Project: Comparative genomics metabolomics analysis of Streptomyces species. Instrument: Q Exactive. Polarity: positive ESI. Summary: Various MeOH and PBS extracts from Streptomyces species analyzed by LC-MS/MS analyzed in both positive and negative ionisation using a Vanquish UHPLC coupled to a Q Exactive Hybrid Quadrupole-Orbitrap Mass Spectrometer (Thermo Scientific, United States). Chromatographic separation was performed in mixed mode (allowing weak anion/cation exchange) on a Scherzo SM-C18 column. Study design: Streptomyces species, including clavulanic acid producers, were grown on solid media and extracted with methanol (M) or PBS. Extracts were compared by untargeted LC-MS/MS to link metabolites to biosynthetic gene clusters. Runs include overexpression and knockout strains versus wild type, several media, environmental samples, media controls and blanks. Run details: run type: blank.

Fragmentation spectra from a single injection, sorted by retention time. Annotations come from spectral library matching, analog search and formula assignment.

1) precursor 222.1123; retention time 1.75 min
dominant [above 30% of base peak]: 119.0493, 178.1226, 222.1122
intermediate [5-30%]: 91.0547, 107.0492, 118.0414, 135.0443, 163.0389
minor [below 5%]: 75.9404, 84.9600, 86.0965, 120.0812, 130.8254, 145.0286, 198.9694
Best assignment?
Ion formula C12H16NO3+; adduct and structure open.
Assigned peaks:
- 86.0965 C5H12N+ loss of C7H4O3
- 91.0547 C7H7+ loss of C5H9NO3
- 107.0492 C7H7O+ loss of C5H9NO2
- 118.0414 C8H6O+•
- 119.0493 C8H7O+ loss of C4H9NO2
- 120.0812 C8H10N+ loss of C4H6O3
- 135.0443 C8H7O2+ loss of C4H9NO
- 145.0286 C9H5O2+ loss of C3H11NO
- 163.0389 C9H7O3+ loss of C3H9N
- 178.1226 C11H16NO+ loss of CO2
- 222.1122 precursor

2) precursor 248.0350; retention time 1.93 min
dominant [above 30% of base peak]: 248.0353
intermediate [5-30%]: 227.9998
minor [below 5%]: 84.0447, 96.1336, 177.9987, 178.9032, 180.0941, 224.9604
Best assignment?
Unassigned.

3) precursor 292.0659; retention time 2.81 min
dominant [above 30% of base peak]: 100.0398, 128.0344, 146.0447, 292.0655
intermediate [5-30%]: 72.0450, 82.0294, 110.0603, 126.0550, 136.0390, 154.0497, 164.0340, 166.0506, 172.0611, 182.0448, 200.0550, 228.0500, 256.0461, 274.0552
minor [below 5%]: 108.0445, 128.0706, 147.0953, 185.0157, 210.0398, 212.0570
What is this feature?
Ion formula C10H14NO9+; adduct and structure open. Likely class: Carboxylic acids and derivatives.
Assigned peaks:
- 72.0450 C3H6NO+
- 82.0294 C4H4NO+
- 100.0398 C4H6NO2+ loss of C6H8O7
- 110.0603 C6H8NO+ loss of C4H6O8
- 126.0550 C6H8NO2+ loss of C4H6O7
- 128.0344 C5H6NO3+ loss of C5H8O6
- 128.0706 C6H10NO2+ loss of C4H4O7
- 136.0390 C7H6NO2+ loss of C3H8O7
- 146.0447 C5H8NO4+ loss of C5H6O5
- 154.0497 C7H8NO3+ loss of C3H6O6
- 164.0340 C8H6NO3+ loss of C2H8O6
- 166.0506 C8H8NO3+ loss of C2H6O6
- 172.0611 C7H10NO4+ loss of C3H4O5
- 182.0448 C8H8NO4+ loss of C2H6O5
- 210.0398 C9H8NO5+ loss of CH6O4
- 212.0570 C9H10NO5+ loss of CH4O4
- 256.0461 C10H10NO7+ loss of 2 H2O
- 292.0655 precursor

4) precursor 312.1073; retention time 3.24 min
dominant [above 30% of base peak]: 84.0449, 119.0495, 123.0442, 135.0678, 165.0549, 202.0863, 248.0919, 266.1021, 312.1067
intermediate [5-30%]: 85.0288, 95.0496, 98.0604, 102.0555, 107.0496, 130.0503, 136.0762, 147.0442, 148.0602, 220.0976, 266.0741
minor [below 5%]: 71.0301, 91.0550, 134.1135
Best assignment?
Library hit: O=C(O)CCC(NC(Cc1ccc(O)cc1)C(=O)O)C(=O)O; C14H17NO7; [M+H]+.
Assigned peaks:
- 84.0449 C4H6NO+
- 85.0288 C4H5O2+
- 91.0550 C7H7+ benzyl/tropylium
- 95.0496 C6H7O+ (*c1ccc(O)cc1)
- 102.0555 C4H8NO2+
- 107.0496 C7H7O+ hydroxybenzyl
- 119.0495 C8H7O+ loss of C6H11NO6
- 123.0442 C7H7O2+ loss of C7H11NO5
- 130.0503 C5H8NO3+ loss of C9H10O4
- 135.0678 C8H9NO+•
- 136.0762 C8H10NO+ tyrosine immonium
- 147.0442 C9H7O2+ loss of C5H11NO5
- 148.0602 C5H10NO4+ (*NC(CCC(=O)O)C(=O)O)
- 165.0549 C9H9O3+ (*C(Cc1ccc(O)cc1)C(=O)O)
- 202.0863 C12H12NO2+ loss of C2H6O5
- 220.0976 C12H14NO3+ loss of C2H4O4
- 248.0919 C13H14NO4+ loss of CH2O2 + H2O
- 312.1067 precursor

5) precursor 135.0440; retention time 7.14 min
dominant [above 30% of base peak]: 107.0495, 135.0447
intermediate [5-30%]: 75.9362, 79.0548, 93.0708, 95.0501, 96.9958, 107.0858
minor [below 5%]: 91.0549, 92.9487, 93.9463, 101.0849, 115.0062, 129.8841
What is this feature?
Ion formula C8H7O2+; adduct and structure open.
Assigned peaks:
- 79.0548 C6H7+ loss of C2O2
- 107.0495 C7H7O+ loss of CO
- 135.0447 precursor
Candidates, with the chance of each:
- 17% Mandelic acid, O=C(O)C(O)c1ccccc1 as [M+H-H2O]+
- 5% Phenoxyacetic acid, O=C(O)COc1ccccc1 as [M+H-H2O]+
- 4% 4-hydroxyphenylacetic acid, O=C(O)Cc1ccc(O)cc1 as [M+H-H2O]+
- 4% 2-Coumaranone, O=C1Cc2ccccc2O1 as [M+H]+
- 3% 3-Hydroxyphenylacetic acid, O=C(O)Cc1cccc(O)c1 as [M+H-H2O]+
- 67% none of these

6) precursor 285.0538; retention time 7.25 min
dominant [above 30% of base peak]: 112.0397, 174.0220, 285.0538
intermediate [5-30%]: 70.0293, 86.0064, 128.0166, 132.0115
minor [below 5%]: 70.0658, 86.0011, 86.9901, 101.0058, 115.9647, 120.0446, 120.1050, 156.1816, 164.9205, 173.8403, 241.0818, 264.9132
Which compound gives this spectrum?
Level 4: C11H12N2O5S | [M+H]+.
Assigned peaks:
- 70.0293 C3H4NO+
- 70.0658 C4H8N+
- 86.0064 C3H4NS+ loss of C8H9NO5
- 86.9901 C3H3OS+ loss of C8H10N2O4
- 101.0058 C4H5OS+ loss of C7H8N2O4
- 112.0397 C5H6NO2+ loss of C6H7NO3S
- 120.0446 C7H6NO+ loss of C4H7NO4S
- 128.0166 C5H6NOS+ loss of C6H7NO4
- 132.0115 C4H6NO2S+ loss of C7H7NO3
- 174.0220 C6H8NO3S+ loss of C5H5NO2
- 285.0538 precursor

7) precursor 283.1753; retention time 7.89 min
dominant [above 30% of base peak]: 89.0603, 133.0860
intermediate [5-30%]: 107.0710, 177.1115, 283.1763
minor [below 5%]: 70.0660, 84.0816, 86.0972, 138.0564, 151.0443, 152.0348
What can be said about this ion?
C12H26O7, seen as [M+H]+; assigned to Hexaethylene glycol, OCCOCCOCCOCCOCCOCCO. Likely class: Organooxygen compounds.
Assigned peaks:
- 89.0603 C4H9O2+ (*CCOCCO)
- 107.0710 C4H11O3+ (*OCCOCCO)
- 133.0860 C6H13O3+ (*CCOCCOCCO)
- 283.1763 precursor
Candidates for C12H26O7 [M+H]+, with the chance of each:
- 94% Hexaethylene glycol, OCCOCCOCCOCCOCCOCCO
- 6% none of these

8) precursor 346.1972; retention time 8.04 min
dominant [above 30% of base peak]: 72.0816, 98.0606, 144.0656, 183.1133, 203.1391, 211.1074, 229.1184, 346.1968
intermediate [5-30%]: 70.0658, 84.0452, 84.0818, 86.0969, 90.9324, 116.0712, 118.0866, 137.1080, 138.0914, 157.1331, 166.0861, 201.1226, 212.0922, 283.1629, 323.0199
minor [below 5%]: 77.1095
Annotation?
Likely formula C15H27N3O6 ([M+H]+, ion C15H28N3O6+). Likely class: Carboxylic acids and derivatives.
Assigned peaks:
- 70.0658 C4H8N+
- 72.0816 C4H10N+
- 84.0452 C4H6NO+
- 84.0818 C5H10N+
- 86.0969 C5H12N+
- 98.0606 C5H8NO+
- 116.0712 C5H10NO2+
- 118.0866 C5H12NO2+
- 137.1080 C8H13N2+
- 138.0914 C8H12NO+
- 144.0656 C6H10NO3+
- 166.0861 C9H12NO2+ loss of C6H16N2O4
- 183.1133 C9H15N2O2+ loss of C6H13NO4
- 203.1391 C9H19N2O3+ loss of C6H9NO3
- 212.0922 C10H14NO4+ loss of C5H14N2O2
- 229.1184 C10H17N2O4+ loss of C5H11NO2
- 346.1968 precursor

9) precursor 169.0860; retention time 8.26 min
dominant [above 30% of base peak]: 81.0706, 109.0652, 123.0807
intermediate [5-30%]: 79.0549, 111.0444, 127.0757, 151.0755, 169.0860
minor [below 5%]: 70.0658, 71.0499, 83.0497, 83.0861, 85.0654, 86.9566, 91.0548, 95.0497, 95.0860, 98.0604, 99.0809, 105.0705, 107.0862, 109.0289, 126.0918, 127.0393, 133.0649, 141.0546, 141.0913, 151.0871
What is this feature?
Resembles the [M+H-H2O]+ spectrum of 3-hydroxy-4,6-nonadienoic acid (CCC=CC=CC(O)CC(=O)O, m/z 153.0910); the precursor differs by +O. (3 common, 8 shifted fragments) That gives C9H13O3+. Treat the relationship as a lead only.
Assigned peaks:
- 71.0499 C4H7O+ loss of C5H6O2
- 79.0549 C6H7+ loss of C3H6O3
- 81.0706 C6H9+ loss of C3H4O3
- 83.0497 C5H7O+ loss of C4H6O2
- 91.0548 C7H7+ loss of C2H6O3
- 95.0497 C6H7O+ loss of C3H6O2
- 105.0705 C8H9+ loss of CH2O2 + H2O
- 107.0862 C8H11+ loss of CH2O3
- 109.0652 C7H9O+ loss of C2H4O2
- 111.0444 C6H7O2+ loss of C3H6O
- 123.0807 C8H11O+ loss of CH2O2
- 127.0393 C6H7O3+ loss of C3H6
- 127.0757 C7H11O2+ loss of C2H2O
- 133.0649 C9H9O+ loss of 2 H2O
- 151.0755 C9H11O2+ loss of H2O
- 169.0860 precursor

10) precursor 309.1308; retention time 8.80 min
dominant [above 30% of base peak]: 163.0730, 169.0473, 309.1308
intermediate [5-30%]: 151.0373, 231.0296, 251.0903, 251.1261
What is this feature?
Likely formula C14H22O6 ([M+Na]+, ion C14H22NaO6+).
Assigned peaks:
- 151.0373 C6H8NaO3+ loss of C8H14O3
- 163.0730 C8H12NaO2+ loss of C6H10O4
- 169.0473 C6H10NaO4+ loss of C8H12O2
- 251.0903 C11H16NaO5+ loss of C3H6O
- 251.1261 C12H20NaO4+ loss of C2H2O2
- 309.1308 precursor

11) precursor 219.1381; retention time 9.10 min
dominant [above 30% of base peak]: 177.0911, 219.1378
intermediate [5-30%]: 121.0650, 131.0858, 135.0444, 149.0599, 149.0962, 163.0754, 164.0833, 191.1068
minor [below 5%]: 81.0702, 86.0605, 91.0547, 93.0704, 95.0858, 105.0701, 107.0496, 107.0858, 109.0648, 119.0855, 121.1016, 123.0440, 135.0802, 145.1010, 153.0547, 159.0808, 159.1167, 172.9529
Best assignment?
Ion formula C14H19O2+; adduct and structure open.
Assigned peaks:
- 107.0496 C7H7O+ loss of C7H12O
- 121.0650 C8H9O+ loss of C6H10O
- 131.0858 C10H11+ loss of C4H8O2
- 135.0444 C8H7O2+ loss of C6H12
- 149.0599 C9H9O2+ loss of C5H10
- 149.0962 C10H13O+ loss of C4H6O
- 163.0754 C10H11O2+ loss of C4H8
- 164.0833 C10H12O2+•
- 177.0911 C11H13O2+ loss of C3H6
- 191.1068 C12H15O2+ loss of C2H4
- 219.1378 precursor
Candidates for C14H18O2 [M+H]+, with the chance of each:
- 12% 2,2,7,7-tetramethyl-3,6-dihydrofuro[3,2-g][1]benzofuran, CC1(C)Cc2ccc3c(c2O1)OC(C)(C)C3
- 5% 3,8-dimethyl-2,3,4,7,8,9-hexahydropyrano[2,3-g]chromene, CC1COc2cc3c(cc2C1)OCC(C)C3
- 4% 2,2-dimethyl-7-(2-methylprop-2-enoxy)-3H-1-benzofuran, C=C(C)COc1cccc2c1OC(C)(C)C2
- 79% none of these

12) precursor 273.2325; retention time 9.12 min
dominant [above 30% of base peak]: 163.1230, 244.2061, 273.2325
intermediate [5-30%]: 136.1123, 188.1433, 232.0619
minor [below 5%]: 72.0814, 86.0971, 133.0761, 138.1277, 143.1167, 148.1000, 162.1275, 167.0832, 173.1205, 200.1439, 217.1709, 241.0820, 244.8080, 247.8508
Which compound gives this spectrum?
Ion formula C18H29N2+; adduct and structure open.
Assigned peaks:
- 136.1123 C9H14N+ loss of C9H15N
- 163.1230 C10H15N2+ loss of C8H14
- 188.1433 C13H18N+ loss of C5H11N
- 200.1439 C14H18N+ loss of C4H11N
- 244.2061 C17H26N+ loss of CH3N
- 273.2325 precursor

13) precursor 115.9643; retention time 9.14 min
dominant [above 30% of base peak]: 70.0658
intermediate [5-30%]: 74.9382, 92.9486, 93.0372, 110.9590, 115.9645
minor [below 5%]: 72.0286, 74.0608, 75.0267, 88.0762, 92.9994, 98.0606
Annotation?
Not annotated.

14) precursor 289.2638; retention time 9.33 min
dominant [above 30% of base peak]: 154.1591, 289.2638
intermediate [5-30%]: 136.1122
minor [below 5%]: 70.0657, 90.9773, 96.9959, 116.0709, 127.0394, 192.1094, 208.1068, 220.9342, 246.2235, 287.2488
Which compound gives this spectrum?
Ion formula C19H33N2+; adduct and structure open.
Assigned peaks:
- 70.0657 C4H8N+
- 136.1122 C9H14N+ loss of C10H19N
- 154.1591 C10H20N+ loss of C9H13N
- 289.2638 precursor

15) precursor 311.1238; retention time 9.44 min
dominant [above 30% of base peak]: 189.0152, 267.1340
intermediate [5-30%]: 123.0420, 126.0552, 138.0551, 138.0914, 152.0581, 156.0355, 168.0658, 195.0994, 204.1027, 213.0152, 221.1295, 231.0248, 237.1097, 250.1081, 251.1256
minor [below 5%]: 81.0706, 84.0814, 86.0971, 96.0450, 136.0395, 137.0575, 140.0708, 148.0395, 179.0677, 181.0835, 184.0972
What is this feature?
C14H19N2O6+ fits the precursor and fragments; [M+H]+ of C14H18N2O6. Structure not assigned.
Assigned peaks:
- 86.0971 C5H12N+
- 126.0552 C6H8NO2+ loss of C8H11NO4
- 136.0395 C7H6NO2+ loss of C7H13NO4
- 138.0551 C7H8NO2+ loss of C7H11NO4
- 138.0914 C8H12NO+ loss of C6H7NO5
- 140.0708 C7H10NO2+ loss of C7H9NO4
- 152.0581 C7H8N2O2+•
- 168.0658 C8H10NO3+ loss of C6H9NO3
- 184.0972 C9H14NO3+ loss of C5H5NO3
- 189.0152 C5H5N2O6+ loss of C9H14
- 204.1027 C12H14NO2+ loss of C2H5NO4
- 213.0152 C7H5N2O6+ loss of C7H14
- 221.1295 C12H17N2O2+ loss of C2H2O4
- 250.1081 C13H16NO4+ loss of CH3NO2
- 267.1340 C13H19N2O4+ loss of CO2

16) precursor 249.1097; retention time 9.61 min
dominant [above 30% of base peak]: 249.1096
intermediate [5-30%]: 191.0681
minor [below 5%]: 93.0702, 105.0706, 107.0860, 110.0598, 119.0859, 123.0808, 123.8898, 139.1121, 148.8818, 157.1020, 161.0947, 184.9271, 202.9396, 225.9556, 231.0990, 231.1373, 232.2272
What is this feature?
Ion formula C12H18NaO4+; adduct and structure open.
Assigned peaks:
- 93.0702 C7H9+ loss of C5H9NaO4
- 105.0706 C8H9+ loss of C4H9NaO4
- 107.0860 C8H11+ loss of C4H7NaO4
- 119.0859 C9H11+ loss of C3H7NaO4
- 123.0808 C8H11O+ loss of C4H7NaO3
- 139.1121 C9H15O+ loss of C3H3NaO3
- 157.1020 C12H13+ loss of H5NaO4
- 161.0947 C9H14NaO+ loss of C3H4O3
- 191.0681 C9H12NaO3+ loss of C3H6O
- 249.1096 precursor

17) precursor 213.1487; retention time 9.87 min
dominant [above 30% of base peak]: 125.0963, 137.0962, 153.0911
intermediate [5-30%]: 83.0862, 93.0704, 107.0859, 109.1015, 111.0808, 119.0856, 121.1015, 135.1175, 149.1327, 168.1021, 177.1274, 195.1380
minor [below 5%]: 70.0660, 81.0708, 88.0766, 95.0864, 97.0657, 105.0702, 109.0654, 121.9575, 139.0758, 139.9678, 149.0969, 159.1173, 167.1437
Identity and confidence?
Likely formula C12H20O3 ([M+H]+, ion C12H21O3+).
Assigned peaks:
- 81.0708 C6H9+ loss of C6H12O3
- 83.0862 C6H11+ loss of C6H10O3
- 93.0704 C7H9+ loss of C5H12O3
- 95.0864 C7H11+ loss of C5H10O3
- 107.0859 C8H11+ loss of C4H10O3
- 109.1015 C8H13+ loss of C4H8O3
- 111.0808 C7H11O+ loss of C5H10O2
- 119.0856 C9H11+ loss of C3H10O3
- 121.1015 C9H13+ loss of C3H8O3
- 125.0963 C8H13O+ loss of C4H8O2
- 135.1175 C10H15+ loss of C2H6O3
- 137.0962 C9H13O+ loss of C3H8O2
- 149.1327 C11H17+ loss of CH2O2 + H2O
- 153.0911 C9H13O2+ loss of C3H8O
- 177.1274 C12H17O+ loss of 2 H2O
- 195.1380 C12H19O2+ loss of H2O

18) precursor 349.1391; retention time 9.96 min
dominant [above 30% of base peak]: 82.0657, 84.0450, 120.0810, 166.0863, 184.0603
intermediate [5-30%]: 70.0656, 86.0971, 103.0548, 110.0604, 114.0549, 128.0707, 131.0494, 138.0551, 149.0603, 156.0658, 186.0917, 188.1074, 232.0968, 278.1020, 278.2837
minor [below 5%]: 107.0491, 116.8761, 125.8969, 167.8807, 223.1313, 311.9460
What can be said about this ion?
Likely formula C17H20N2O6 ([M+H]+, ion C17H21N2O6+).
Assigned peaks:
- 70.0656 C4H8N+
- 82.0657 C5H8N+
- 84.0450 C4H6NO+
- 86.0971 C5H12N+
- 103.0548 C8H7+
- 107.0491 C7H7O+
- 110.0604 C6H8NO+
- 114.0549 C5H8NO2+
- 120.0810 C8H10N+
- 128.0707 C6H10NO2+
- 131.0494 C9H7O+
- 138.0551 C7H8NO2+
- 149.0603 C9H9O2+
- 156.0658 C7H10NO3+ loss of C10H11NO3
- 166.0863 C9H12NO2+ loss of C8H9NO4
- 184.0603 C8H10NO4+ loss of C9H11NO2
- 186.0917 C12H12NO+ loss of C5H9NO5
- 188.1074 C12H14NO+ loss of C5H7NO5
- 232.0968 C13H14NO3+ loss of C4H7NO3
Candidates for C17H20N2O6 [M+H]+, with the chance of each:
- 11% C=CC(=O)NC(CCC(=O)NC(Cc1ccccc1)C(=O)O)C(=O)O (in silico)
- 89% none of these

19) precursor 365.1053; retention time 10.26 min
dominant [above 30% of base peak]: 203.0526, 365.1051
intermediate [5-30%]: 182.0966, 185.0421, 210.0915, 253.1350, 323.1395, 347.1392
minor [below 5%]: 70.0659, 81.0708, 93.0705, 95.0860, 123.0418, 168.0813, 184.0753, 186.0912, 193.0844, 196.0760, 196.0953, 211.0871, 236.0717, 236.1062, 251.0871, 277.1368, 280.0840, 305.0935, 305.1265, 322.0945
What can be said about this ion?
Ion formula C12H22NaO11+; adduct and structure open.
Assigned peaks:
- 93.0705 C7H9+
- 95.0860 C7H11+
- 123.0418 C5H8NaO2+
- 185.0421 C6H10NaO5+ loss of C6H12O6
- 193.0844 C9H14NaO3+ loss of C3H8O8
- 203.0526 C6H12NaO6+ loss of C6H10O5
- 365.1051 precursor

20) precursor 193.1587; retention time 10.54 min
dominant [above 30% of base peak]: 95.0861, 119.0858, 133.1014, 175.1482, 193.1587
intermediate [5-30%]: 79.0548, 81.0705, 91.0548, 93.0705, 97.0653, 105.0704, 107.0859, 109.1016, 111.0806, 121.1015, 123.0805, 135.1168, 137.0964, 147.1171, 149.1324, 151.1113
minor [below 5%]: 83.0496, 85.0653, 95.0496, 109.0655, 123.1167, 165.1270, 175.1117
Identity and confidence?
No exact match. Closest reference: 12-Hydroxy lauric acid, O=C(O)CCCCCCCCCCCO ([M+H-2H2O]+ 181.1587), shifted by +12.0000 (+C). (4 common, 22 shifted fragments) That gives C13H21O+. The link is tentative.
Assigned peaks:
- 79.0548 C6H7+ loss of C7H14O
- 81.0705 C6H9+ loss of C7H12O
- 83.0496 C5H7O+ loss of C8H14
- 85.0653 C5H9O+ loss of C8H12
- 91.0548 C7H7+ loss of C6H14O
- 93.0705 C7H9+ loss of C6H12O
- 95.0496 C6H7O+ loss of C7H14
- 95.0861 C7H11+ loss of C6H10O
- 97.0653 C6H9O+ loss of C7H12
- 105.0704 C8H9+ loss of C5H12O
- 107.0859 C8H11+ loss of C5H10O
- 109.0655 C7H9O+ loss of C6H12
- 109.1016 C8H13+ loss of C5H8O
- 111.0806 C7H11O+ loss of C6H10
- 119.0858 C9H11+ loss of C4H10O
- 121.1015 C9H13+ loss of C4H8O
- 123.0805 C8H11O+ loss of C5H10
- 123.1167 C9H15+ loss of C4H6O
- 133.1014 C10H13+ loss of C3H8O
- 135.1168 C10H15+ loss of C3H6O
- 137.0964 C9H13O+ loss of C4H8
- 147.1171 C11H15+ loss of C2H6O
- 149.1324 C11H17+ loss of C2H4O
- 151.1113 C10H15O+ loss of C3H6
- 175.1482 C13H19+ loss of H2O
- 193.1587 precursor

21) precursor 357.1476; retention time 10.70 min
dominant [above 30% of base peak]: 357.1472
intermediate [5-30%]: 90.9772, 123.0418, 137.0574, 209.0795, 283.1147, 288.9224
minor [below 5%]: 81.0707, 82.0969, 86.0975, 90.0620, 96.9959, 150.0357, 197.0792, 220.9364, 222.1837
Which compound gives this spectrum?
No annotation.

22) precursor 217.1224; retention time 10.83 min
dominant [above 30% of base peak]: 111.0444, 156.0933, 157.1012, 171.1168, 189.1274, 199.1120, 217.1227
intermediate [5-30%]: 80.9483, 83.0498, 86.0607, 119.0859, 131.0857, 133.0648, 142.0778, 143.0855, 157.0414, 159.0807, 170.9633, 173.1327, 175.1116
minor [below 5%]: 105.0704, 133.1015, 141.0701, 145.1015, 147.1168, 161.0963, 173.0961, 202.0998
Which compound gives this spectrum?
Ion formula C14H17O2+; adduct and structure open.
Assigned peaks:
- 83.0498 C5H7O+ loss of C9H10O
- 105.0704 C8H9+ loss of C6H8O2
- 111.0444 C6H7O2+ loss of C8H10
- 119.0859 C9H11+ loss of C5H6O2
- 131.0857 C10H11+ loss of C4H6O2
- 133.0648 C9H9O+ loss of C5H8O
- 133.1015 C10H13+ loss of C4H4O2
- 141.0701 C11H9+ loss of C3H8O2
- 142.0778 C11H10+•
- 143.0855 C11H11+ loss of C3H6O2
- 145.1015 C11H13+ loss of C3H4O2
- 147.1168 C11H15+ loss of C3H2O2
- 156.0933 C12H12+•
- 157.1012 C12H13+ loss of C2H4O2
- 159.0807 C11H11O+ loss of C3H6O
- 161.0963 C11H13O+ loss of C3H4O
- 171.1168 C13H15+ loss of CH2O2
- 173.1327 C13H17+ loss of CO2
- 175.1116 C12H15O+ loss of C2H2O
- 189.1274 C13H17O+ loss of CO
- 199.1120 C14H15O+ loss of H2O
- 217.1227 precursor
